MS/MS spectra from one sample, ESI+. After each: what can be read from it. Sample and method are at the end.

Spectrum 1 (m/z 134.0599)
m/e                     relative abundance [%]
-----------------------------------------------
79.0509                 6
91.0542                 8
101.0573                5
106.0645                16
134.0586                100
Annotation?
Composition C8H8NO+; not identified further. RT 142 s.
Structure candidates, most likely first: N-Methylanthranilic Acid, CNc1ccccc1C(=O)O as [M+H-H2O]+ (30%); 2-Amino-3-methylbenzoic acid, Cc1cccc(C(=O)O)c1N as [M+H-H2O]+ (4%); indolin-3-one, O=C1CNc2ccccc21 as [M+H]+ (4%); not listed (62%)
Peaks: 91.0542 = C7H7+; 106.0645 = C7H8N+; 134.0586 = precursor

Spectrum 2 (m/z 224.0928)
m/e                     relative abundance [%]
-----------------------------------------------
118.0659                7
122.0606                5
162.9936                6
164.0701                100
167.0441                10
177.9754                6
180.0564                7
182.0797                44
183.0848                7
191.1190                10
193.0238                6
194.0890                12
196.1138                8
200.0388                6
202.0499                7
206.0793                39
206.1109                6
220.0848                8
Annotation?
Ion C11H14NO4+, likely [M+H]+ of C11H13NO4; structure open. RT 136 s.
Peaks: 118.0659 = C8H8N+; 122.0606 = C7H8NO+; 164.0701 = C9H10NO2+; 182.0797 = C9H12NO3+

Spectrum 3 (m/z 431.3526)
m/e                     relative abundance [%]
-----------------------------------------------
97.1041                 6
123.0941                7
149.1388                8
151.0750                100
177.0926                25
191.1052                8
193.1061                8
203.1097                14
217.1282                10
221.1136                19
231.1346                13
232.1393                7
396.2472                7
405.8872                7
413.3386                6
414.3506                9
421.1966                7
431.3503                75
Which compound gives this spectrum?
Composition C28H47O3+; not identified further. RT 348 s.
Peaks: 151.0750 = C9H11O2+; 191.1052 = C12H15O2+; 413.3386 = C28H45O2+; 431.3503 = precursor

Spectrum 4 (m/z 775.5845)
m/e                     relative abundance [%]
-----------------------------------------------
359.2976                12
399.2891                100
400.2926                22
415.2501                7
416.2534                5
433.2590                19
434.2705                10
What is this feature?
Composition C48H80NaO6+; not identified further. Likely class: Steroids and steroid derivatives. RT 311 s.
Peaks: 415.2501 = C25H35O5+; 433.2590 = C25H37O6+

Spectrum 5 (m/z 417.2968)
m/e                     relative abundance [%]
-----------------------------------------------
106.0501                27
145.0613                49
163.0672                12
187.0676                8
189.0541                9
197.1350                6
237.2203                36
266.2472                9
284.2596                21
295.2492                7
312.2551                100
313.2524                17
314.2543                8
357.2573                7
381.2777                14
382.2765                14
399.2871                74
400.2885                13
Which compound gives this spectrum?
Ion C21H41N2O6+, likely [M+H]+ of C21H40N2O6; structure open. Likely class: Carboxylic acids and derivatives. RT 271 s.
Structure candidates for C21H40N2O6 [M+H]+, most likely first: CCCCCCCCCCCCCC(O)CC(=O)NCC(=O)NC(CO)C(=O)O (in silico) (20%); CC(C)CCCCCCCCCCC(O)CC(=O)NCC(=O)NC(CO)C(=O)O (in silico) (4%); not listed (76%)
Peaks: 106.0501 = C3H8NO3+; 145.0613 = C5H9N2O3+; 189.0541 = C11H9O3+; 237.2203 = C16H29O+; 266.2472 = C17H32NO+; 284.2596 = C17H34NO2+; 312.2551 = C18H34NO3+; 399.2871 = C21H39N2O5+

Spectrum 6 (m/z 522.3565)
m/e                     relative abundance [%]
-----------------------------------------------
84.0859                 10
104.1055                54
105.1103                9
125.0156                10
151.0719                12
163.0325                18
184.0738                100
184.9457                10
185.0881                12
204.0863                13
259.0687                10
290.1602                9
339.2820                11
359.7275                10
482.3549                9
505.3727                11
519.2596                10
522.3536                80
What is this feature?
lysophosphatidylcholine; LPC 18:1; C26H52NO7P; [M+H]+. RT 297 s.
Peaks: 184.0738 = C5H15NO4P+; 522.3536 = precursor

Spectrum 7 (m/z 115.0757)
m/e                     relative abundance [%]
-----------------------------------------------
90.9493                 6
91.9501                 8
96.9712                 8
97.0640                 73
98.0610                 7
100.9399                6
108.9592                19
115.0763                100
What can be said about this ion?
Ion C6H11O2+, likely [M+H]+ of C6H10O2; structure open. RT 45 s.
Structure candidates for C6H10O2 [M+H]+, most likely first: Caprolactone, O=C1CCCCCO1 (31%); 5-Hexanolide, CC1CCCC(=O)O1 (4%); Hexane-2,5-dione, CC(=O)CCC(C)=O (4%); Gamma-Caprolactone, CCC1CCC(=O)O1 (3%); not listed (58%)
Peaks: 97.0640 = C6H9O+; 115.0763 = precursor

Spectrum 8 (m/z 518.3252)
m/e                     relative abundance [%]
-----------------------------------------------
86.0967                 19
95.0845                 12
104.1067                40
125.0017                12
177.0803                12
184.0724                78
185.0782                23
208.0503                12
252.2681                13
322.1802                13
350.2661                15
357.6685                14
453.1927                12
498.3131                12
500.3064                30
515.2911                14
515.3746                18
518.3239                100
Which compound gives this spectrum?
lysophosphatidylcholine; LPC 18:3; C26H48NO7P; [M+H]+. RT 254 s.
Peaks: 86.0967 = C5H12N+; 95.0845 = C7H11+; 104.1067 = C5H14NO+; 184.0724 = C5H15NO4P+; 252.2681 = C17H34N+; 518.3239 = precursor
